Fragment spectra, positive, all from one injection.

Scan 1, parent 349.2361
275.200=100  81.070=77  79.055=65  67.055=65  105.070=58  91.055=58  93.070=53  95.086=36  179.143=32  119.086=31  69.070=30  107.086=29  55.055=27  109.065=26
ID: Composition C21H33O4+; not identified further. Estimated probability 1.00. Observed at 932 s.
Fragment ions: 55.055 C4H7+ | 67.055 C5H7+ | 69.070 C5H9+ | 79.055 C6H7+ | 81.070 C6H9+ | 91.055 C7H7+ | 93.070 C7H9+ | 95.086 C7H11+ | 105.070 C8H9+ | 107.086 C8H11+ | 109.065 C7H9O+ | 119.086 C9H11+ | 179.143 C12H19O+ | 275.200 C18H27O2+ (loss of C3H6O2)

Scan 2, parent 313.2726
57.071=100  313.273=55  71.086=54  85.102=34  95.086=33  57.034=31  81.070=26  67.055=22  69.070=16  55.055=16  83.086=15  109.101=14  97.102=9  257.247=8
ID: Composition C19H37O3+; not identified further. Likely class: Glycerolipids. Estimated probability 1.00. Observed at 933 s.
Fragment ions: 55.055 C4H7+ | 57.034 C3H5O+ | 57.071 C4H9+ | 67.055 C5H7+ | 69.070 C5H9+ | 71.086 C5H11+ | 81.070 C6H9+ | 83.086 C6H11+ | 85.102 C6H13+ | 95.086 C7H11+ | 97.102 C7H13+ | 109.101 C8H13+ | 313.273 precursor

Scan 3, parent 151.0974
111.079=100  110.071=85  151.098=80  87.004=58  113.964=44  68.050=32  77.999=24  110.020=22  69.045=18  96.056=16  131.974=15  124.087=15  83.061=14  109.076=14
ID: Composition C7H11N4+; not identified further. Estimated probability 0.94. Observed at 930 s.
Fragment ions: 68.050 C4H6N+ (loss of C3H5N3) | 69.045 C3H5N2+ (loss of C4H6N2) | 83.061 C4H7N2+ (loss of C3H4N2) | 96.056 C4H6N3+ (loss of C3H5N) | 109.076 C6H9N2+ (loss of CH2N2) | 110.071 C5H8N3+ (loss of C2H3N) | 124.087 C6H10N3+ (loss of HCN) | 151.098 precursor

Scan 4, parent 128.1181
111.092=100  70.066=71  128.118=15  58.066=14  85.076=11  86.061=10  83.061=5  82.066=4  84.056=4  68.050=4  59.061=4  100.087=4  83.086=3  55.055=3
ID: Composition C6H14N3+; not identified further. Estimated probability 1.00. Observed at 933 s.
Fragment ions: 58.066 C3H8N+ (loss of C3H6N2) | 70.066 C4H8N+ (loss of C2H6N2) | 82.066 C5H8N+ (loss of CH6N2) | 83.061 C4H7N2+ (loss of C2H7N) | 84.056 C3H6N3+ (loss of C3H8) | 85.076 C4H9N2+ (loss of C2H5N) | 111.092 C6H11N2+ (loss of NH3) | 128.118 precursor
Possible structures for C6H13N3 [M+H]+ (probability): 3-(3-aminopropylamino)propanenitrile, N#CCCNCCCN, p=0.10 | (2-methyl-1,4,5,6-tetrahydropyrimidin-6-yl)methanamine, CC1=NCCC(CN)N1, p=0.06 | none of these, p=0.84

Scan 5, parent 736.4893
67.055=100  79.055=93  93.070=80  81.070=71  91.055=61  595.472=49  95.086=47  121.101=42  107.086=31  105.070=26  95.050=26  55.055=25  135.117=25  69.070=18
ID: phosphatidylethanolamine; PE 36:6; C41H70NO8P; [M+H]+. Observed at 932 s.
Fragment ions: 55.055 C4H7+ | 67.055 C5H7+ | 69.070 C5H9+ | 79.055 C6H7+ | 81.070 C6H9+ | 91.055 C7H7+ | 93.070 C7H9+ | 95.050 C6H7O+ | 95.086 C7H11+ | 105.070 C8H9+ | 107.086 C8H11+ | 121.101 C9H13+ | 135.117 C10H15+

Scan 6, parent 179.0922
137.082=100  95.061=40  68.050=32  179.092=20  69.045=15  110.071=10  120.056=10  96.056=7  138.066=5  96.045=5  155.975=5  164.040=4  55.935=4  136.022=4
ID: Composition C8H11N4O+; not identified further. Estimated probability 0.98. Observed at 930 s.
Fragment ions: 68.050 C4H6N+ | 69.045 C3H5N2+ | 95.061 C5H7N2+ (loss of C3H4N2O) | 96.045 C5H6NO+ (loss of C3H5N3) | 96.056 C4H6N3+ (loss of C4H5NO) | 110.071 C5H8N3+ (loss of C3H3NO) | 120.056 C6H6N3+ (loss of C2H5NO) | 137.082 C6H9N4+ (loss of C2H2O) | 138.066 C6H8N3O+ (loss of C2H3N) | 179.092 precursor

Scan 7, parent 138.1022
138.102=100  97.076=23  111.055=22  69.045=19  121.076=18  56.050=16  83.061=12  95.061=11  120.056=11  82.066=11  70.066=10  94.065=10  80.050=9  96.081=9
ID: Composition C7H12N3+; not identified further. Estimated probability 0.99. Observed at 929 s.
Fragment ions: 56.050 C3H6N+ (loss of C4H6N2) | 69.045 C3H5N2+ (loss of C4H7N) | 70.066 C4H8N+ (loss of C3H4N2) | 80.050 C5H6N+ (loss of C2H6N2) | 82.066 C5H8N+ (loss of C2H4N2) | 83.061 C4H7N2+ (loss of C3H5N) | 94.065 C6H8N+ (loss of CH4N2) | 95.061 C5H7N2+ (loss of C2H5N) | 96.081 C6H10N+ (loss of CH2N2) | 97.076 C5H9N2+ (loss of C2H3N) | 121.076 C7H9N2+ (loss of NH3) | 138.102 precursor

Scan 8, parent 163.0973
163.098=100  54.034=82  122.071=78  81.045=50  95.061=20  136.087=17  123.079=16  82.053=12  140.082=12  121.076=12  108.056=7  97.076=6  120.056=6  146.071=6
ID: Composition C8H11N4+; not identified further. Estimated probability 1.00. Observed at 930 s.
Fragment ions: 54.034 C3H4N+ | 81.045 C4H5N2+ (loss of C4H6N2) | 95.061 C5H7N2+ (loss of C3H4N2) | 97.076 C5H9N2+ (loss of C3H2N2) | 108.056 C5H6N3+ (loss of C3H5N) | 120.056 C6H6N3+ (loss of C2H5N) | 121.076 C7H9N2+ (loss of CH2N2) | 122.071 C6H8N3+ (loss of C2H3N) | 123.079 C6H9N3+• | 136.087 C7H10N3+ (loss of HCN) | 146.071 C8H8N3+ (loss of NH3) | 163.098 precursor

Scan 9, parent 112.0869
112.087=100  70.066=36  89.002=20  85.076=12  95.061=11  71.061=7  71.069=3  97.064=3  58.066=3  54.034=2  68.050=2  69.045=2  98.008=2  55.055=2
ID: Ion C5H10N3+, likely [M+H]+ of C5H9N3; structure open. Likely class: Azoles. Estimated probability 0.96. Observed at 929 s.
Fragment ions: 54.034 C3H4N+ (loss of C2H6N2) | 55.055 C4H7+ (loss of CH3N3) | 58.066 C3H8N+ (loss of C2H2N2) | 68.050 C4H6N+ (loss of CH4N2) | 69.045 C3H5N2+ (loss of C2H5N) | 70.066 C4H8N+ (loss of CH2N2) | 71.061 C3H7N2+ (loss of C2H3N) | 85.076 C4H9N2+ (loss of HCN) | 95.061 C5H7N2+ (loss of NH3) | 112.087 precursor
Possible structures for C5H9N3 [M+H]+ (probability): 4,5-dimethyl-1H-imidazol-2-amine, Cc1nc(N)[nH]c1C, p=0.28 | 3,5-dimethyl-4H-imidazol-2-imine, CC1=NC(=N)N(C)C1, p=0.05 | 4-methyl-1,4-dihydropyrimidin-2-amine, CC1C=CNC(N)=N1, p=0.04 | none of these, p=0.63

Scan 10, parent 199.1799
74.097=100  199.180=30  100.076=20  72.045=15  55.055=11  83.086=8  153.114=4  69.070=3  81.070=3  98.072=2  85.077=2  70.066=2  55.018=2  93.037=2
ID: Ion C11H23N2O+, likely [M+H]+ of C11H22N2O; structure open. Likely class: Organic carbonic acids and derivatives. Estimated probability 0.95. Observed at 935 s.
Fragment ions: 55.055 C4H7+ | 72.045 C3H6NO+ | 74.097 C4H12N+ | 83.086 C6H11+ | 100.076 C5H10NO+ (loss of C6H13N) | 199.180 precursor
Possible structures for C11H22N2O [M+H]+ (probability): 3-cyclohexyl-1,1-diethylurea, CCN(CC)C(=O)NC1CCCCC1, p=0.20 | none of these, p=0.80

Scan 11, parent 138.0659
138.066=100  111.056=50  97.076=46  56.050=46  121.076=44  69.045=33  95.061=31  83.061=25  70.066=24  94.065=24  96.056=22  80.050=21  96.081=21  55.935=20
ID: Composition C6H8N3O+; not identified further. Estimated probability 1.00. Observed at 935 s.
Fragment ions: 56.050 C3H6N+ (loss of C3H2N2O) | 69.045 C3H5N2+ (loss of C3H3NO) | 70.066 C4H8N+ (loss of C2N2O) | 80.050 C5H6N+ (loss of CH2N2O) | 83.061 C4H7N2+ (loss of C2HNO) | 95.061 C5H7N2+ (loss of HNCO) | 96.056 C4H6N3+ (loss of C2H2O) | 111.056 C5H7N2O+ (loss of HCN) | 138.066 precursor

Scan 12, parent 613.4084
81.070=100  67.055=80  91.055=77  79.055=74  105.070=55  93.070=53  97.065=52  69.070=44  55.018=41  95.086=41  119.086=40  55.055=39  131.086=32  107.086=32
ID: Ion formula probably C37H57O7+. Another ion of the same compound would help confirm this. Estimated probability 0.64. Observed at 934 s.
Fragment ions: 55.018 C3H3O+ | 55.055 C4H7+ | 67.055 C5H7+ | 69.070 C5H9+ | 79.055 C6H7+ | 81.070 C6H9+ | 91.055 C7H7+ | 93.070 C7H9+ | 95.086 C7H11+ | 97.065 C6H9O+ | 105.070 C8H9+ | 107.086 C8H11+ | 119.086 C9H11+ | 131.086 C10H11+

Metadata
Organism: Arabidopsis thaliana
Acquired on: Q Exactive
Preparation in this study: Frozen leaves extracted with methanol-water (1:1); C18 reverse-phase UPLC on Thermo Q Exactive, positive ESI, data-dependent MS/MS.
Sample metadata: setting: far-red enriched light; genotype: sulfotransferase 2a mutant; time: 0 h after wounding; method: C18 reverse phase, positive ESI, Q Exactive; treatment: wounding; extract: methanol-water (1:1); material: leaves
Project: Athaliana WT mutant 0-6h positive mode
